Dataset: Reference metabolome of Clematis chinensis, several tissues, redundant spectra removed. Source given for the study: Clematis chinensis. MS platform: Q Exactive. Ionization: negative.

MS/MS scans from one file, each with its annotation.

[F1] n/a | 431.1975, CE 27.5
big peaks, > 20 %: 431.1968 [C18H31N4O6S- precursor] 148.0439 [C5H10NO2S-] 129.0673 [C5H9N2O2-] 87.0565 [C3H7N2O-] | mid-size peaks, 5–20 %: 284.0332 274.1594 [C12H24N3O2S- loss of C6H7NO4] 255.0303 227.0355 217.1380 [C10H21N2OS-] 144.0781 [C5H10N3O2-] 61.9884 59.0139 [C2H3O2-] | small peaks, ≤ 5 %: 387.2071 [C17H31N4O4S- loss of CO2] 345.1967 [C15H29N4O3S- loss of C3H2O3] 261.1275 [C11H21N2O3S- loss of C7H10N2O3] 226.1567 [C11H20N3O2-] 213.1241 [C10H17N2O3-] 186.0883 [C7H12N3O3-] 186.0466 [C7H10N2O2S-•] 169.1351 [C9H17N2O-] 169.0980 [C8H13N2O2-] 168.0780 [C7H10N3O2-] 127.0514 [C5H7N2O2-] 110.0250 [C5H4NO2-] 101.0247 [C4H5O3-] 89.0244 [C3H5O3-] 71.0139 [C3H3O2-] 58.0299 [C2H4NO-]
Assignment: Composition C18H31N4O6S-; not identified further. Class: Polypeptides. Confidence 0.97.

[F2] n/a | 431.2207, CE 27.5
big peaks, > 20 %: 152.9961 [C3H6O5P-] 78.9591 [O3P-] | mid-size peaks, 5–20 %: 431.2206 [C21H36O7P- precursor] 96.9697 [H2O4P-]
Assignment: [M-H]- of LPA 18:3, C21H37O7P. Confidence 0.97.

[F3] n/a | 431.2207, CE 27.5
big peaks, > 20 %: 152.9960 [C3H6O5P-] 78.9591 [O3P-] | mid-size peaks, 5–20 %: 96.9697 [H2O4P-] | small peaks, ≤ 5 %: 431.2206 [C21H36O7P- precursor] 171.0065
Assignment: [M-H]- of LPA 18:3, C21H37O7P. Confidence 0.97.

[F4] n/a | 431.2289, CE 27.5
big peaks, > 20 %: 431.2285 [C21H35O9- precursor] 268.0377 101.0245 [C4H5O3-] 71.0139 [C3H3O2-] 59.0139 [C2H3O2-] | mid-size peaks, 5–20 %: 269.0450 113.0246 [C5H5O3-] 89.0245 [C3H5O3-] 85.0296 [C4H5O2-] 83.0139 [C4H3O2-] 73.0295 [C3H5O2-] | small peaks, ≤ 5 %: 251.1665 [C15H23O3- loss of C6H12O6] 231.1022 [C14H15O3-] 161.0459 [C6H9O5-] 159.0300 [C6H7O5-] 119.0349 [C4H7O4-] 99.0090 [C4H3O3-] 95.0140 [C5H3O2-] 87.0451 [C4H7O2-] 87.0087 [C3H3O3-] 72.9930 69.0941 57.0344 [C3H5O-] 55.0189 [C3H3O-]
Assignment: C21H35O9-; most likely C21H36O9 as [M-H]-. No structure assigned. Confidence 0.95.

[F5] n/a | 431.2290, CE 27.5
big peaks, > 20 %: 59.0138 [C2H3O2-] | mid-size peaks, 5–20 %: 431.2296 [C21H35O9- precursor] 371.2072 [C19H31O7- loss of C2H4O2] 299.1860 161.0453 [C6H9O5-] 113.0247 [C5H5O3-] 101.0245 [C4H5O3-] 89.0244 [C3H5O3-] 85.0294 [C4H5O2-] 73.0296 [C3H5O2-] 71.0139 [C3H3O2-] | small peaks, ≤ 5 %: 119.0350
Assignment: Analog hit: 3,5,5-Trimethyl-4-[3-(beta-D-glucopyranosyloxy)butyl]-2-cyclohexene-1-one | CC1=CC(=O)CC(C)(C)C1CCC(C)OC1OC(CO)C(O)C(O)C1O | [M+HCOO]- | delta +14.0157 | +CH2. Ion C21H35O9-, neutral C20H34O7. Reads as one more CH2 (methylated form or homolog). The formula is firmer than the structure.

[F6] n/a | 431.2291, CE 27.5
big peaks, > 20 %: 268.0379 59.0139 [C2H3O2-] | mid-size peaks, 5–20 %: 431.2281 [C21H35O9- precursor] 371.2076 [C19H31O7- loss of C2H4O2] 269.0452 161.0457 [C6H9O5-] 113.0246 [C5H5O3-] 101.0246 [C4H5O3-] 85.0296 [C4H5O2-] 73.0295 [C3H5O2-] 71.0139 [C3H3O2-] | small peaks, ≤ 5 %: 89.0245 [C3H5O3-]
Assignment: Composition C21H35O9-; not identified further. Confidence 1.00.

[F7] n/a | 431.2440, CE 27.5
big peaks, > 20 %: 431.2442 [C25H35O6- precursor] 145.0297 [C9H5O2-] 119.0504 [C8H7O-] | mid-size peaks, 5–20 %: 285.2075 [C16H29O4- loss of C9H6O2] 163.0403 [C9H7O3-] 146.0331 117.0348 [C8H5O-]
Assignment: C25H35O6-; most likely C25H36O6 as [M-H]-. No structure assigned. Confidence 0.98.

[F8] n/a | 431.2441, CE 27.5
big peaks, > 20 %: 431.2440 [C25H35O6- precursor] 163.0402 [C9H7O3-] 145.0296 [C9H5O2-] 119.0503 [C8H7O-] | mid-size peaks, 5–20 %: 285.2074 [C16H29O4- loss of C9H6O2] 117.0348 [C8H5O-] | small peaks, ≤ 5 %: 146.0330
Assignment: C25H35O6-; most likely C25H36O6 as [M-H]-. No structure assigned. Confidence 0.98.

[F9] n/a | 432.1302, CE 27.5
big peaks, > 20 %: 137.0246 [C7H5O3-] 93.0347 [C6H5O-] | mid-size peaks, 5–20 %: 432.1299 [C21H22NO9- precursor] 281.0667 [C13H13O7- loss of C8H9NO2] 132.0457 [C8H6NO-] | small peaks, ≤ 5 %: 138.0279 85.0296 59.0139 [C2H3O2-]
Assignment: C21H22NO9-; most likely C21H23NO9 as [M-H]-. No structure assigned. Confidence 0.98.

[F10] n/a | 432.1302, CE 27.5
big peaks, > 20 %: 137.0246 [C7H5O3-] 93.0347 [C6H5O-] | mid-size peaks, 5–20 %: 432.1314 [C21H22NO9- precursor] 281.0667 [C13H13O7- loss of C8H9NO2] 132.0457 [C8H6NO-] 85.0296 [C4H5O2-] 71.0139 [C3H3O2-] 61.9884 59.0138 [C2H3O2-] | small peaks, ≤ 5 %: 138.0279 129.0194 113.0246 101.0246 [C4H5O3-]
Assignment: C21H22NO9-; most likely C21H23NO9 as [M-H]-. No structure assigned. Confidence 0.97.

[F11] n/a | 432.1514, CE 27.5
big peaks, > 20 %: 137.0246 [C7H5O3-] 125.0246 [C6H5O3-] 61.9883 | mid-size peaks, 5–20 %: 281.0677 [C13H13O7- loss of C5H13NO4] 161.0248 [C9H5O3-] 151.0403 [C8H7O3-] 132.0457 [C8H6NO-] 123.0455 [C7H7O2-] 101.0247 [C4H5O3-] 93.0347 [C6H5O-] 89.0245 [C3H5O3-] 71.0138 [C3H3O2-] 59.0138 [C2H3O2-] 57.0346 [C3H5O-] | small peaks, ≤ 5 %: 407.0786 389.2171 289.0722 [C15H13O6- loss of C3H13NO5] 113.0248 109.0297 85.0296 [C4H5O2-]
Assignment: Formula only (level 4): ion C18H26NO11-; adduct uncertain.

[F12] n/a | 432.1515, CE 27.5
big peaks, > 20 %: 113.0611 [C6H9O2-] 101.0247 [C4H5O3-] 89.0246 [C3H5O3-] 71.0139 [C3H3O2-] 59.0139 [C2H3O2-] | mid-size peaks, 5–20 %: 301.2021 253.1812 [C15H25O3- loss of C3HNO8] 179.0562 [C6H11O6-] 119.0351 [C4H7O4-] 113.0246 [C5H5O3-] 85.0297 [C4H5O2-] 83.0139 [C4H3O2-] 73.0297 [C3H5O2-] | small peaks, ≤ 5 %: 373.2224 358.1403 252.1694 252.1328 251.1650 197.1182 [C11H17O3-] 189.0923 161.0459 [C6H9O5-] 155.1075 143.0347 137.0245 [C7H5O3-] 61.9883 60.0171
Assignment: C18H26NO11-; most likely C18H27NO11 as [M-H]-. No structure assigned. Confidence 0.82.

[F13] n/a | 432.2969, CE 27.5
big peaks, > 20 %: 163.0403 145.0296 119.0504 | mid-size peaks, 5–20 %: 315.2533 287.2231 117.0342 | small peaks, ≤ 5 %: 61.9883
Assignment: No annotation.

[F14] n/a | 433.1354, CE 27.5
big peaks, > 20 %: 139.0403 [C7H7O3-] 115.0402 [C5H7O3-] 59.0139 [C2H3O2-] | mid-size peaks, 5–20 %: 199.0612 [C9H11O5-] 169.0507 [C8H9O4-] 157.0510 [C7H9O4-] 125.0608 [C7H9O2-] 119.0353 [C4H7O4-] 113.0613 [C6H9O2-] 113.0246 [C5H5O3-] 111.0453 [C6H7O2-] 107.0503 [C7H7O-] 101.0244 [C4H5O3-] 97.0296 [C5H5O2-] 95.0504 [C6H7O-] 89.0245 [C3H5O3-] 71.0502 [C4H7O-] 71.0138 [C3H3O2-] | small peaks, ≤ 5 %: 161.0458 85.0295 [C4H5O2-]
Assignment: Composition C18H25O12-; not identified further. Confidence 0.99.

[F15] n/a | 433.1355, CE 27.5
big peaks, > 20 %: 211.0613 [C10H11O5-] 181.0508 [C9H9O4-] 163.0403 [C9H7O3-] 153.0559 [C8H9O3-] 148.0167 59.0138 [C2H3O2-] | mid-size peaks, 5–20 %: 373.0123 212.0636 125.0245 [C6H5O3-] 123.0456 [C7H7O2-] | small peaks, ≤ 5 %: 213.0087 166.0271 109.0295 105.0196 61.9884
Assignment: Composition C18H25O12-; not identified further. Confidence 0.99.

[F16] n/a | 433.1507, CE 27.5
big peaks, > 20 %: 433.1507 [C22H25O9- precursor] 373.1301 [C20H21O7- loss of C2H4O2] | mid-size peaks, 5–20 %: 418.1271 [C21H22O9-•] 403.1412 [C21H23O8- loss of CH2O] 403.1023 [C20H19O9- loss of C2H6] 358.1059 [C19H18O7-•] 343.0819 [C18H15O7- loss of C4H10O2] 218.0583 [C12H10O4-•] 207.0666 [C11H11O4-] 193.0507 [C10H9O4-] 192.0429 [C10H8O4-•] 191.0356 [C10H7O4-] 181.0511 [C9H9O4-] 178.0273 [C9H6O4-•] 177.0556 [C10H9O3-] 166.0273 [C8H6O4-•] 139.0403 [C7H7O3-] 139.0039 138.0324 [C7H6O3-•] 124.0168 [C6H4O3-•] 123.0090 95.0139 [C5H3O2-] 71.0139 [C3H3O2-] 59.0138 [C2H3O2-] | small peaks, ≤ 5 %: 374.1343 355.0824 [C19H15O7- loss of C3H10O2] 203.0352 [C11H7O4-] 177.0195 [C9H5O4-]
Assignment: Composition C22H25O9-; not identified further. Confidence 0.99.

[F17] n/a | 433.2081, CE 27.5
big peaks, > 20 %: 433.2065 [C20H33O10- precursor] 387.2027 [C19H31O8- loss of CH2O2] 253.1447 [C14H21O4- loss of C6H12O6] 119.0352 [C4H7O4-] 113.0246 [C5H5O3-] 101.0245 [C4H5O3-] 89.0245 [C3H5O3-] 83.0503 [C5H7O-] 71.0139 [C3H3O2-] 59.0139 [C2H3O2-] | mid-size peaks, 5–20 %: 388.2065 313.0724 179.0560 [C6H11O6-] 165.0556 [C9H9O3-] 161.0450 [C6H9O5-] 161.0249 [C9H5O3-] 150.0325 149.0248 [C8H5O3-] 137.0248 [C7H5O3-] 123.0817 [C8H11O-] 119.0497 [C8H7O-] 85.0295 [C4H5O2-] 83.0140 [C4H3O2-] 73.0296 [C3H5O2-] | small peaks, ≤ 5 %: 195.0655 133.0292 95.0138 [C5H3O2-] 57.0344
Assignment: Composition C20H33O10-; not identified further. Class: Fatty Acyls. Confidence 1.00.

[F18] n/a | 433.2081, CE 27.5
big peaks, > 20 %: 433.2072 [C20H33O10- precursor] 387.2026 [C19H31O8- loss of CH2O2] 253.1450 [C14H21O4- loss of C6H12O6] 137.0246 [C7H5O3-] 119.0353 [C4H7O4-] 113.0245 [C5H5O3-] 101.0247 [C4H5O3-] 89.0245 [C3H5O3-] 71.0139 [C3H3O2-] 59.0139 [C2H3O2-] | mid-size peaks, 5–20 %: 313.0716 225.1500 [C13H21O3-] 193.0137 [C9H5O5-] 179.0567 [C6H11O6-] 161.0459 [C6H9O5-] 161.0246 [C9H5O3-] 138.0280 132.0457 119.0506 [C8H7O-] 93.0346 [C6H5O-] 85.0296 [C4H5O2-] 83.0503 [C5H7O-] 83.0138 [C4H3O2-] 73.0295 [C3H5O2-] 57.0346 [C3H5O-] | small peaks, ≤ 5 %: 125.0244 [C6H5O3-] 123.0822 [C8H11O-] 71.0503 [C4H7O-]
Assignment: Composition C20H33O10-; not identified further. Class: Fatty Acyls. Confidence 1.00.

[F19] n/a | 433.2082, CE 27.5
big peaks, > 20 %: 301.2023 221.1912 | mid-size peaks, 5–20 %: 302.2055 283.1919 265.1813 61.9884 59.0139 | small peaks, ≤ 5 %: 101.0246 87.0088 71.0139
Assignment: Not annotated.

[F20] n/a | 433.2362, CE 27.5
big peaks, > 20 %: 152.9960 [C3H6O5P-] 78.9591 [O3P-] | mid-size peaks, 5–20 %: 433.2361 [C21H38O7P- precursor] 96.9697 [H2O4P-] | small peaks, ≤ 5 %: 171.0067
Assignment: C21H38O7P-; most likely C21H39O7P as [M-H]-. No structure assigned. Class: Glycerophospholipids. Confidence 1.00.
